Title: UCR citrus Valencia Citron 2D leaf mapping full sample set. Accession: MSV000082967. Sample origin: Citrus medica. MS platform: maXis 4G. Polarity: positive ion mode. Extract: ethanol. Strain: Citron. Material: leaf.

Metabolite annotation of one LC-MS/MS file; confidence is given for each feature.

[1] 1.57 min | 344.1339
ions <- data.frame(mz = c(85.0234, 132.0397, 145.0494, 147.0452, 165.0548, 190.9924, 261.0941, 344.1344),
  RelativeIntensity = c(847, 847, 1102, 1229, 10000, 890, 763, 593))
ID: Likely formula C15H18O8 ([M+NH4]+, ion C15H22NO8+). Likely class: Organooxygen compounds.
Structure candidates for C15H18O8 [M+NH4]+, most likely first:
- O=C(O)C=Cc1ccc(OC2OC(CO)C(O)C(O)C2O)cc1 (0.30)
- Coumaroyl Hexoside, O=C(C=Cc1ccc(O)cc1)OC1OC(CO)C(O)C(O)C1O (0.08)
- O=C(O)C=Cc1ccccc1OC1OC(CO)C(O)C(O)C1O (0.05)
- not listed (0.57)
Peak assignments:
- 145.0494: C6H9O4+
- 165.0548: C9H9O3+
- 261.0941: C11H17O7+ (loss of C4H5NO)
- 344.1344: precursor

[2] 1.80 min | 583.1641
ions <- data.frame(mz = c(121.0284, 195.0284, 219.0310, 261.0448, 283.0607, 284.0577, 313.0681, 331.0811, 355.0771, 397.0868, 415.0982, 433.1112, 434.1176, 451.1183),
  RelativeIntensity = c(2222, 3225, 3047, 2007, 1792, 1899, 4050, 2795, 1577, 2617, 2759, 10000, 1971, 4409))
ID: Ion formula C26H31O15+; adduct and structure open.
Peak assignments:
- 121.0284: C7H5O2+
- 195.0284: C9H7O5+
- 261.0448: C6H13O11+
- 283.0607: C16H11O5+
- 313.0681: C17H13O6+
- 331.0811: C17H15O7+
- 415.0982: C21H19O9+
- 433.1112: C21H21O10+
- 451.1183: C21H23O11+

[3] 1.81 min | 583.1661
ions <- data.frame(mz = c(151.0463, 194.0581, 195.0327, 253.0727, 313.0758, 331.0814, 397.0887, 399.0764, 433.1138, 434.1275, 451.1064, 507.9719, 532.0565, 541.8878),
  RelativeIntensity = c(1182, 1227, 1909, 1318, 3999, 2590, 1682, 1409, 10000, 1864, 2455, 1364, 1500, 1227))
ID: Ion formula C26H31O15+; adduct and structure open.
Peak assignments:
- 313.0758: C10H17O11+
- 331.0814: C17H15O7+
- 399.0764: C13H19O14+
- 451.1064: C17H23O14+
